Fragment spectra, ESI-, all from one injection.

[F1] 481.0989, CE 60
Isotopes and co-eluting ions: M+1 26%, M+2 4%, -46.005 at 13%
71.0139:75[C3H3O2-] 78.0113:167 85.0295:51[C4H5O2-] 95.0139:78[C5H3O2-] 97.0296:47[C5H5O2-] 107.0139:287 108.0217:147[C6H4O2-•] 121.0297:55[C7H5O2-] 122.0375:354[C7H6O2-•] 123.0087:298 123.0454:318[C7H7O2-] 124.0167:556[C6H4O3-•] 125.0245:731[C6H5O3-] 141.0195:58[C6H5O4-] 151.0037:98 168.0066:49 169.0145:472[C7H5O5-] 301.1089:96[C17H17O5- loss of C4H4O8] 313.0570:362[C13H13O9- loss of C8H8O4] 437.1093:999[C20H21O11- loss of CO2] 463.0894:233[C21H19O12- loss of H2O] 481.1000:53[precursor]
Annotation: Ion formula C21H21O13-; adduct and structure open. (p = 0.98). RT 4.1 min.

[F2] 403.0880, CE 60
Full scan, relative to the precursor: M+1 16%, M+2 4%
59.0139:464[C2H3O2-] 68.9956:59 71.0139:272[C3H3O2-] 78.0110:55 85.0296:61[C4H5O2-] 89.0245:788[C3H5O3-] 101.0244:89[C4H5O3-] 107.0141:202 113.0243:59[C5H5O3-] 123.0087:74 124.0167:358[C6H4O3-•] 125.0246:405[C6H5O3-] 168.0062:70 169.0145:240[C7H5O5-] 211.0250:168[C9H7O6- loss of C7H12O6] 251.0775:999[C9H15O8- loss of C7H4O4] 271.0461:173[C11H11O8- loss of C5H8O4] 313.0567:71[C13H13O9- loss of C3H6O3] 403.0879:438[precursor]
Annotation: C16H19O12-; most likely C16H20O12 as [M-H]-. No structure assigned. Class: Benzene and substituted derivatives. (p = 0.98). RT 4.1 min.
Chance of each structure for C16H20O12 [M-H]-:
  CC(OC1OC(COC(=O)c2cc(O)c(O)c(O)c2)C(O)C(O)C1O)C(=O)O (in silico): 0.12
  other: 0.88

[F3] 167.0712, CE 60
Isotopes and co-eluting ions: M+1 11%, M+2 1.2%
93.0345:34[C6H5O- loss of C3H6O2] 108.0219:118[C6H4O2-•] 121.0297:31[C7H5O2- loss of C2H6O] 122.0375:676[C7H6O2-•] 124.0167:94[C6H4O3-•] 135.0455:30[C8H7O2- loss of CH4O] 139.0404:36[C7H7O3- loss of C2H4] 152.0116:499 167.0715:999[precursor]
Annotation: C9H11O3-; most likely C9H12O3 as [M-H]-. No structure assigned. (p = 0.99). RT 4.2 min.
Chance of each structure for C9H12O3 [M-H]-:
  4-(3-hydroxypropyl)benzene-1,2-diol, OCCCc1ccc(O)c(O)c1: 0.48
  other: 0.52

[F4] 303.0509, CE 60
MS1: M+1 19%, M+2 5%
55.0188:96[C3H3O-] 81.0346:53[C5H5O-] 95.0139:42[C5H3O2-] 96.0218:41 97.0295:83[C5H5O2-] 99.0088:86[C4H3O3-] 109.0299:84[C6H5O2- loss of C9H6O5] 111.0091:66[C5H3O3- loss of C10H8O4] 123.0091:93 125.0245:999[C6H5O3- loss of C9H6O4] 139.0039:88 141.0193:220[C6H5O4- loss of C9H6O3] 153.0195:327[C7H5O4- loss of C8H6O3] 161.0250:160[C9H5O3- loss of C6H6O4] 175.0404:71[C10H7O3- loss of C5H4O4] 180.0076:42
Annotation: Ion formula C15H11O7-; adduct and structure open. (p = 1.00). RT 4.2 min.

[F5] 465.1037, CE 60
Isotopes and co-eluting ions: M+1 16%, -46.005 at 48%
57.0344:297[C3H5O-] 63.0240:124[C5H3-] 65.0034:148[C4HO-] 78.9591:583 83.0139:227[C4H3O2-] 96.9699:426 107.0140:160 123.0454:96[C7H7O2-] 125.0245:999[C6H5O3-] 139.0398:95[C7H7O3-] 149.0247:136[C8H5O3-] 151.0036:416 152.0122:113[C7H4O4-•] 153.0194:263[C7H5O4-] 175.0399:96[C10H7O3-] 176.0137:100 177.0190:142[C9H5O4-] 178.9987:153 191.0341:95 246.9852:83 285.0406:866[C15H9O6- loss of C6H12O6] 303.0529:162
Annotation: Ion formula C21H21O12-; adduct and structure open. Class: Flavonoids. (p = 1.00). RT 4.2 min.

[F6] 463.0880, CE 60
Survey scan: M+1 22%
57.0345:52[C3H5O-] 59.0139:282[C2H3O2-] 71.0139:337[C3H3O2-] 72.9930:41[C2HO3-] 75.0087:62[C2H3O3-] 87.0088:958[C3H3O3-] 109.0296:64[C6H5O2-] 115.0038:682[C4H3O4-] 125.0245:155[C6H5O3-] 135.0302:41[C4H7O5-] 148.0165:47 149.0247:42[C8H5O3-] 161.0246:56[C9H5O3-] 175.0249:999[C6H7O6-] 177.0197:81[C9H5O4-] 204.0064:45 327.0522:66[C17H11O7- loss of C4H8O5]
Annotation: C21H19O12-; most likely C21H20O12 as [M-H]-. No structure assigned. (p = 0.96). RT 4.0 min.

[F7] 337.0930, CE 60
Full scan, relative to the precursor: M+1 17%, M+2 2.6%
85.0296:95[C4H5O2-] 93.0346:176[C6H5O- (piece *c1ccc(O)cc1)] 111.0455:42[C6H7O2-] 119.0503:896[C8H7O- (piece *C=Cc1ccc(O)cc1)] 163.0402:999[C9H7O3- coumarate] 173.0454:43[C7H9O5- (piece *C1CC(O)(C(=O)O)CC(O)C1O)] 191.0564:305[C7H11O6- quinate]
Annotation: Neutral formula C16H18O8 ([M-H]-); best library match 1,3,4-trihydroxy-5-[(E)-3-(4-hydroxyphenyl)prop-2-enoyl]oxycyclohexane-1-carboxylic acid, SMILES c1(O)ccc(C=CC(=O)OC2CC(O)(C(=O)O)CC(O)C2O)cc1. RT 4.0 min.

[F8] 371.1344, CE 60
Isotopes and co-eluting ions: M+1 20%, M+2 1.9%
59.0139:603[C2H3O2-] 106.0425:41 147.0818:65[C10H11O-] 149.0607:471[C9H9O2-] 209.0820:999[C11H13O4- loss of C6H10O5] 371.1346:87[precursor]
Annotation: C17H23O9-; most likely C17H24O9 as [M-H]-. No structure assigned. (p = 0.99). RT 4.1 min.
Chance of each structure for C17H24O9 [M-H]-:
  O=C(O)CC(O)CCc1ccc(OC2OC(CO)C(O)C(O)C2O)cc1 (in silico): 0.13
  other: 0.87

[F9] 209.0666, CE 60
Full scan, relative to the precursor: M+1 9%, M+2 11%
52.9099:266 58.9162:232 71.0141:444[C3H3O2- loss of C4H10O5] 78.9591:438 81.0344:607[C5H5O- loss of C2H8O6] 83.0139:813[C4H3O2- loss of C3H10O5] 95.0097:285 95.0504:999[C6H7O- loss of CH6O6] 123.0453:414 125.0244:543[C6H5O3- loss of CH8O4] 137.0611:342 163.0609:354[C6H11O5- loss of CH2O2]
Annotation: Ion formula C7H13O7-; adduct and structure open. (p = 0.96). RT 4.1 min.

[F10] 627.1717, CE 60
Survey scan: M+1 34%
93.0346:78[C6H5O-] 119.0503:583[C8H7O-] 163.0403:999[C9H7O3-] 191.0564:68[C7H11O6-]
Annotation: Tentative composition C31H31O14-. (p = 0.78). RT 4.0 min.

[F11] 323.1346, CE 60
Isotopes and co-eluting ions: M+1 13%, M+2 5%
59.0139:999[C2H3O2-] 71.0139:365[C3H3O2-] 85.0295:77[C4H5O2-] 89.0245:288[C3H5O3-] 101.0245:195[C4H5O3-] 113.0246:106[C5H5O3-] 119.0351:137[C4H7O4-] 323.1351:143[precursor]
Annotation: Ion formula C13H23O9-; adduct and structure open. (p = 1.00). RT 4.2 min.

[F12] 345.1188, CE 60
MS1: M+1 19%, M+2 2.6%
59.0139:999[C2H3O2-] 71.0139:425[C3H3O2-] 85.0295:91[C4H5O2-] 89.0244:417[C3H5O3-] 101.0245:245[C4H5O3-] 113.0247:141[C5H5O3-] 119.0351:195[C4H7O4-] 119.0502:336[C8H7O-] 124.8376:48 130.9245:50 149.0243:49[C8H5O3- loss of C7H16O6] 270.0353:58 299.1153:84
Annotation: Ion formula C15H21O9-; adduct and structure open. (p = 1.00). RT 4.0 min.

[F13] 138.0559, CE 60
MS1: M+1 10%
62.9332:117 85.0633:155 94.0380:294 123.0327:999[C6H5NO2-•] 138.0560:814[precursor]
Annotation: C7H8NO2-; most likely C7H9NO2 as [M-H]-. No structure assigned. (p = 0.97). RT 4.2 min.

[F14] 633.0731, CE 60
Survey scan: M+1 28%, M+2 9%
78.9590:48 117.0344:57[C8H5O-] 125.0247:43[C6H5O3-] 145.0296:93[C9H5O2-] 163.0405:41[C9H7O3-] 173.0249:74 185.0249:51 201.0192:69 229.0140:110 275.0208:77[C13H7O7-] 283.9961:41 299.9914:51 300.9993:999 463.0535:111[C20H15O13- loss of C7H6O5]
Annotation: Level 3: C27H22O18 | [M-H]- | Corilagin or isomer | O=C(OC1OC2COC(=O)c3cc(O)c(O)c(O)c3-c3c(cc(O)c(O)c3O)C(=O)OC(C2O)C1O)c1cc(O)c(O)c(O)c1. RT 4.1 min.

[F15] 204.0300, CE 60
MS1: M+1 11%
116.0506:454[C8H6N- loss of C2O4] 131.0377:92 132.0455:59[C8H6NO- loss of C2O3] 159.0326:113[C9H5NO2-•] 160.0405:999[C9H6NO2- loss of CO2] 204.0302:115[precursor]
Annotation: C10H6NO4-; most likely C10H7NO4 as [M-H]-. No structure assigned. (p = 1.00). RT 4.0 min.

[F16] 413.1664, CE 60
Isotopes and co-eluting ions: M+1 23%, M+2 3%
54.0747:166 59.0138:851[C2H3O2-] 66.0215:216 71.0139:295[C3H3O2-] 78.0501:223 87.0452:823[C4H7O2-] 89.0243:881[C3H5O3-] 101.0244:534[C4H5O3-] 115.9477:223 117.0559:999[C5H9O3-] 235.1190:417[C10H19O6- loss of C6H10O6] 245.9618:243
Annotation: Tentative composition C16H29O12-. (p = 0.78). RT 4.2 min.

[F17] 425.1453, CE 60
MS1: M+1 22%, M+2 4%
67.0190:135[C4H3O-] 109.0296:238[C6H5O2-] 123.0091:51 124.0168:46 125.0242:88[C6H5O3-] 136.0172:43 137.0246:716[C7H5O3-] 138.0323:226[C7H6O3-•] 146.0375:88 152.0117:461[C7H4O4-•] 153.0196:55[C7H5O4-] 164.0486:50 165.0195:577[C8H5O4-] 166.0273:999[C8H6O4-•] 167.0352:377[C8H7O4-] 179.0354:62[C9H7O4-] 179.0712:117[C10H11O3-] 180.0432:104[C9H8O4-•] 181.0510:800[C9H9O4-] 228.0646:82 235.0619:71[C12H11O5- loss of C8H14O5]
Annotation: Ion formula C20H25O10-; adduct and structure open. (p = 0.99). RT 4.1 min.

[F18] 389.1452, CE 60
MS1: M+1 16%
53.9263:147 63.9639:176 70.0793:171 150.0689:579[C9H10O2-•] 151.0765:269[C9H11O2-] 162.0700:387 163.0770:193[C10H11O2-] 180.0795:999[C10H12O3-•] 181.0874:745[C10H13O3-] 193.0874:191[C11H13O3- loss of C6H12O7] 300.8976:211
Annotation: Tentative composition C17H25O10-. (p = 0.81). RT 4.2 min.
Chance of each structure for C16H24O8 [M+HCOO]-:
  CCCc1c(O)ccc(OC2OC(CO)C(O)C(O)C2O)c1CO: 0.13
  Moudanpioside F, CC1=CC(=O)C2CC1(OC1OC(CO)C(O)C(O)C1O)C2(C)CO: 0.06
  CCC(C)c1cc(O)cc(O)c1OC1OC(CO)C(O)C(O)C1O: 0.04
  other: 0.77

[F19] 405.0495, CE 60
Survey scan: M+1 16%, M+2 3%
79.9574:49 93.0346:42[C6H5O-] 96.9602:161[HO4S-] 119.0503:999[C8H7O-] 163.0403:266[C9H7O3-] 241.0026:206[C6H9O8S- loss of C9H8O3]
Annotation: Ion formula C15H17O11S-; adduct and structure open. (p = 1.00). RT 4.1 min.

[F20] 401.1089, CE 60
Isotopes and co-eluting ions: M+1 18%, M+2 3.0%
57.0346:66[C3H5O-] 59.0139:563[C2H3O2-] 68.9984:62[C3HO2-] 71.0139:659[C3H3O2-] 72.9931:183[C2HO3-] 75.0088:475[C2H3O3-] 85.0296:447[C4H5O2-] 87.0089:243[C3H3O3-] 89.0245:94[C3H5O3-] 95.0139:104[C5H3O2-] 99.0089:230[C4H3O3-] 107.0503:278 113.0246:464[C5H5O3-] 123.0453:127[C7H7O2-] 132.0216:72 133.0297:213 134.0374:74 151.0402:458[C8H7O3-] 231.0507:64[C9H11O7- loss of C8H10O4] 249.0620:668[C9H13O8- loss of C8H8O3] 267.0726:999 401.1092:410[precursor]
Annotation: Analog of 6-(3-benzoyloxy-2-hydroxypropoxy)-3,4,5-trihydroxyoxane-2-carboxylic acid (O=C(OCC(O)COC1OC(C(=O)O)C(O)C(O)C1O)c1ccccc1); mass difference +30.0106, +CH2O. Likely C17H22O11, observed as [M-H]-. Treat the relationship as a lead only. RT 4.2 min.

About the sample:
Organism: Quercus ilex
MS platform: Thermo Q Exactive Orbitrap
Sample: method: negative mode; material: leaf; treatment: control (watered, not inoculated); time: day 12; chromatography: Reversed phase; ACQUITY UPLC BEH C18 (100 x 2.1mm,1.7um)
Project: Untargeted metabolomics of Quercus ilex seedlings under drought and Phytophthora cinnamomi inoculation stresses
